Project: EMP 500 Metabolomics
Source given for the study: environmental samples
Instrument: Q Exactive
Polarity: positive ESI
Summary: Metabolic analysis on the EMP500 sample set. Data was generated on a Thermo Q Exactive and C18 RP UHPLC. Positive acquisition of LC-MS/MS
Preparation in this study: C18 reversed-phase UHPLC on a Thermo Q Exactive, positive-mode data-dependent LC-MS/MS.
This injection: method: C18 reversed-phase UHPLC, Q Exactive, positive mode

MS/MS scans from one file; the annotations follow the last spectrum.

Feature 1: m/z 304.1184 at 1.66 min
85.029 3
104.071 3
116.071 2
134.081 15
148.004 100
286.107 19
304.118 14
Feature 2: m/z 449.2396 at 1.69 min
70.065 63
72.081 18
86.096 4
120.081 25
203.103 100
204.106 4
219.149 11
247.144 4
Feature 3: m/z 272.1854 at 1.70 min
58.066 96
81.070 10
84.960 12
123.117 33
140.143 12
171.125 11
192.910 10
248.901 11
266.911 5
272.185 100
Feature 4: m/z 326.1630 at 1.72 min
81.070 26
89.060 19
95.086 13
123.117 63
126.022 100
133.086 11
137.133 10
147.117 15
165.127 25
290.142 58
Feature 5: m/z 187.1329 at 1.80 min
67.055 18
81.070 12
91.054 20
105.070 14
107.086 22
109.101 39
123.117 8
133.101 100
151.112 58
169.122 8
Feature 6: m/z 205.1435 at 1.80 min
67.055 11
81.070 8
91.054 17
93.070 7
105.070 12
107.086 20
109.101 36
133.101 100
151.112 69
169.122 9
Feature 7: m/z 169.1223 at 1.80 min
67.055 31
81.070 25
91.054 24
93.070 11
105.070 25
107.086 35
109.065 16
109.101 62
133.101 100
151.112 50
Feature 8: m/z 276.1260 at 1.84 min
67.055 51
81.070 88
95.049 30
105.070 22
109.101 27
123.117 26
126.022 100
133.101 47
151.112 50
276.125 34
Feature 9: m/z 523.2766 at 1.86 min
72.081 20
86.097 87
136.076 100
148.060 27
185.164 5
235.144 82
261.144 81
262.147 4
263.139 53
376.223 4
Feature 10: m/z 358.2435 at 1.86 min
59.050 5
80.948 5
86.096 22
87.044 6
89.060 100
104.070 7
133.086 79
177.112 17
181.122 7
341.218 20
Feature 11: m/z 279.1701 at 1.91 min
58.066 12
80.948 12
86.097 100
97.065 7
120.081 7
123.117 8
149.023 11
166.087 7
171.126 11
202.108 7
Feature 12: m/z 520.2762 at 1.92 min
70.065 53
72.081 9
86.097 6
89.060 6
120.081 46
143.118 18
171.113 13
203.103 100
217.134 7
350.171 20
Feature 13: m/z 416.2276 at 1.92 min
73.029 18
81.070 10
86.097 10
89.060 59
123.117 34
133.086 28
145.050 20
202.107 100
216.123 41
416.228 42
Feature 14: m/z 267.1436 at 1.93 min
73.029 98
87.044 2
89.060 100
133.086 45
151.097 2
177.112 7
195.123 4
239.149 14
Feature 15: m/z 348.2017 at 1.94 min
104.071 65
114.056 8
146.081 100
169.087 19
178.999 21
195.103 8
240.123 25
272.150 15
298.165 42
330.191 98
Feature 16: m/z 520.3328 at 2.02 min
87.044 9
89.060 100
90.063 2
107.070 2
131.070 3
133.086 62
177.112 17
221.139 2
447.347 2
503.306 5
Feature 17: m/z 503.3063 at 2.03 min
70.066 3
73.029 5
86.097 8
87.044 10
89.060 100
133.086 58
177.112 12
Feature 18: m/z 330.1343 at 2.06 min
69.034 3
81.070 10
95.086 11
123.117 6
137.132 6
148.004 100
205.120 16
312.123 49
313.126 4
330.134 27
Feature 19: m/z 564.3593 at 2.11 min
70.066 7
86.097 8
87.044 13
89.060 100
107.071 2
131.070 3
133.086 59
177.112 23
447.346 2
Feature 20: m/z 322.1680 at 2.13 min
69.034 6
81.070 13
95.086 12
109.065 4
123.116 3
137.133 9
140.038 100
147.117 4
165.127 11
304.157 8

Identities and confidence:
1 (304.1184): C11H23NNaO5S+; most likely C11H23NO5S as [M+Na]+. No structure assigned. Likely class: Fatty Acyls.
Possible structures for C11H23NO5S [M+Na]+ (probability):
CCCCCCC(O)CC(=O)NCCS(=O)(=O)O (in silico) (10%)
other (90%)
Peaks:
304.118: precursor
286.107: C11H21NNaO4S+ (H2O lost)
148.004: C2H7NNaO3S+
134.081: C5H12NO3+
2 (449.2396): C22H33N4O6+; most likely C22H32N4O6 as [M+H]+. No structure assigned. Likely class: Polypeptides.
Possible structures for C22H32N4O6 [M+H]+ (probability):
CC(C)C(N)C(=O)NC(Cc1ccccc1)C(=O)N1CCCC1C(=O)NC(CO)C(=O)O (in silico) (21%)
other (79%)
Peaks:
219.149: C13H19N2O+
203.103: C8H15N2O4+
120.081: C8H10N+
72.081: C4H10N+
70.065: C4H8N+
3 (272.1854): C14H26NO4+; most likely C14H25NO4 as [M+H]+. No structure assigned.
Possible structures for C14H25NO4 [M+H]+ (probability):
COC(=O)CCC(=O)OC1CC(C)(C)NC(C)(C)C1 (30%)
CC1(C)CC(OC(=O)CCCC(=O)O)CC(C)(C)N1 (28%)
CC(CC(=O)OC1CC(C)(C)NC(C)(C)C1)C(=O)O (4%)
other (38%)
Peaks:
272.185: precursor
140.143: C9H18N+
123.117: C9H15+
81.070: C6H9+
58.066: C3H8N+
4 (326.1630): C13H28NO6S+; most likely C13H27NO6S as [M+H]+. No structure assigned. Likely class: Fatty Acyls. Estimated probability 0.99.
Peaks:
290.142: C13H24NO4S+ (2 H2O lost)
165.127: C11H17O+
147.117: C11H15+
137.133: C10H17+
133.086: C6H13O3+
126.022: C2H8NO3S+
123.117: C9H15+
95.086: C7H11+
89.060: C4H9O2+
81.070: C6H9+
5 (187.1329): Ion formula C10H19O3+; adduct and structure open.
Peaks:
169.122: C10H17O2+ (H2O lost)
151.112: C10H15O+ (2 H2O lost)
133.101: C10H13+ (3 H2O lost)
123.117: C9H15+ (CH2O2 + H2O lost)
109.101: C8H13+ (C2H6O3 lost)
107.086: C8H11+ (C2H8O3 lost)
105.070: C8H9+ (C2H10O3 lost)
91.054: C7H7+ (C3H12O3 lost)
81.070: C6H9+
67.055: C5H7+
6 (205.1435): C10H21O4+; most likely C10H20O4 as [M+H]+. No structure assigned. Estimated probability 0.99.
Peaks:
169.122: C10H17O2+ (2 H2O lost)
151.112: C10H15O+ (3 H2O lost)
133.101: C10H13+ (H8O4 lost)
109.101: C8H13+ (C2H8O4 lost)
107.086: C8H11+ (C2H10O4 lost)
105.070: C8H9+
93.070: C7H9+
91.054: C7H7+
81.070: C6H9+
67.055: C5H7+
7 (169.1223): Ion formula C10H17O2+; adduct and structure open. Likely class: Lactones. Possibly formed in the source.
Peaks:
151.112: C10H15O+ (H2O lost)
133.101: C10H13+ (2 H2O lost)
109.101: C8H13+ (C2H4O2 lost)
109.065: C7H9O+ (C3H8O lost)
107.086: C8H11+ (C2H6O2 lost)
105.070: C8H9+ (C2H8O2 lost)
93.070: C7H9+ (C3H8O2 lost)
91.054: C7H7+ (C3H10O2 lost)
81.070: C6H9+ (C4H8O2 lost)
67.055: C5H7+
8 (276.1260): Ion formula C12H22NO4S+; adduct and structure open. Likely class: Fatty Acyls. Estimated probability 1.00.
Peaks:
276.125: precursor
151.112: C10H15O+
133.101: C10H13+
126.022: C2H8NO3S+
123.117: C9H15+
109.101: C8H13+
105.070: C8H9+
95.049: C6H7O+
81.070: C6H9+
67.055: C5H7+
9 (523.2766): C25H39N4O8+; most likely C25H38N4O8 as [M+H]+. No structure assigned. Likely class: Polypeptides.
Peaks:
376.223: C20H30N3O4+
263.139: C14H19N2O3+
261.144: C11H21N2O5+
235.144: C13H19N2O2+
185.164: C10H21N2O+
148.060: C5H10NO4+
136.076: C8H10NO+
86.097: C5H12N+
72.081: C4H10N+
10 (358.2435): Ion formula C15H36NO8+; adduct and structure open. Likely class: Organooxygen compounds. Estimated probability 1.00.
Peaks:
341.218: C15H33O8+ (NH3 lost)
181.122: C11H17O2+
177.112: C8H17O4+
133.086: C6H13O3+
89.060: C4H9O2+
87.044: C4H7O2+
59.050: C3H7O+
11 (279.1701): C15H23N2O3+; most likely C15H22N2O3 as [M+H]+. No structure assigned.
Possible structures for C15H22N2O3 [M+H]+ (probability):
H-Ile-Phe, CCC(C)C(N)C(=O)NC(Cc1ccccc1)C(=O)O (17%)
H-Leu-Phe-OH, CC(C)CC(N)C(=O)NC(Cc1ccccc1)C(=O)O (6%)
other (77%)
Peaks:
166.087: C9H12NO2+
149.023: C8H5O3+
123.117: C9H15+
120.081: C8H10N+
97.065: C6H9O+
86.097: C5H12N+
58.066: C3H8N+
12 (520.2762): C25H38N5O7+; most likely C25H37N5O7 as [M+H]+. No structure assigned. Likely class: Polypeptides.
Possible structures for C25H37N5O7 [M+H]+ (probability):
CC(N)C(=O)NC(C(=O)NC(Cc1ccccc1)C(=O)N1CCCC1C(=O)NC(CO)C(=O)O)C(C)C (in silico) (14%)
other (86%)
Peaks:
350.171: C17H24N3O5+
217.134: C13H17N2O+
203.103: C8H15N2O4+
171.113: C8H15N2O2+
143.118: C7H15N2O+
120.081: C8H10N+
86.097: C5H12N+
72.081: C4H10N+
70.065: C4H8N+
13 (416.2276): C20H34NO8+; most likely C20H33NO8 as [M+H]+. No structure assigned.
Peaks:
416.228: precursor
216.123: C10H18NO4+
202.107: C9H16NO4+
145.050: C6H9O4+
133.086: C6H13O3+
123.117: C9H15+
89.060: C4H9O2+
86.097: C5H12N+
81.070: C6H9+
73.029: C3H5O2+
14 (267.1436): C11H23O7+; most likely C11H22O7 as [M+H]+. No structure assigned. Likely class: Carboxylic acids and derivatives. Estimated probability 0.99.
Possible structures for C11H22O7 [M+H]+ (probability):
O=COCCOCCOCCOCCOCCO (in silico) (22%)
other (78%)
Peaks:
239.149: C10H23O6+ (CO lost)
177.112: C8H17O4+ (C3H6O3 lost)
133.086: C6H13O3+
89.060: C4H9O2+
73.029: C3H5O2+
15 (348.2017): Formula C16H29NO7 ([M+H]+), rings plus double bonds: 3. No structure assigned.
Peaks:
330.191: C16H28NO6+ (H2O lost)
298.165: C15H24NO5+ (CH6O2 lost)
272.150: C13H22NO5+ (C3H8O2 lost)
169.087: C9H13O3+
146.081: C6H12NO3+
114.056: C5H8NO2+
104.071: C4H10NO2+
16 (520.3328): [M+NH4]+ of undecaethylene glycol (C22H46O12); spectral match. OCCOCCOCCOCCOCCOCCOCCOCCOCCOCCOCCO.
Peaks:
503.306: C22H47O12+ (NH3 lost)
221.139: C10H21O5+ (*CCOCCOCCOCCOCCO)
177.112: C8H17O4+ (*CCOCCOCCOCCO)
133.086: C6H13O3+ (*CCOCCOCCO)
131.070: C6H11O3+
89.060: C4H9O2+ (*CCOCCO)
87.044: C4H7O2+
17 (503.3063): Neutral formula C22H46O12 ([M+H]+); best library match undecaethylene glycol, SMILES C(CO)OCCOCCOCCOCCOCCOCCOCCOCCOCCOCCO. Class: Organic oxygen compounds / Organooxygen compounds.
Peaks:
177.112: C8H17O4+ (*CCOCCOCCOCCO)
133.086: C6H13O3+ (*CCOCCOCCO)
89.060: C4H9O2+ (*CCOCCO)
87.044: C4H7O2+
18 (330.1343): C13H25NNaO5S+; most likely C13H25NO5S as [M+Na]+. No structure assigned.
Peaks:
330.134: precursor
312.123: C13H23NNaO4S+ (H2O lost)
205.120: C11H18NaO2+
148.004: C2H7NNaO3S+
137.132: C10H17+
123.117: C9H15+
95.086: C7H11+
81.070: C6H9+
19 (564.3593): Ion formula C24H54NO13+; adduct and structure open. Likely class: Organooxygen compounds.
Peaks:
177.112: C8H17O4+
133.086: C6H13O3+
89.060: C4H9O2+
87.044: C4H7O2+
20 (322.1680): C14H28NO5S+; most likely C14H27NO5S as [M+H]+. No structure assigned.
Peaks:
304.157: C14H26NO4S+ (H2O lost)
165.127: C11H17O+
147.117: C11H15+
140.038: C3H10NO3S+
137.133: C10H17+
95.086: C7H11+
81.070: C6H9+
69.034: C4H5O+
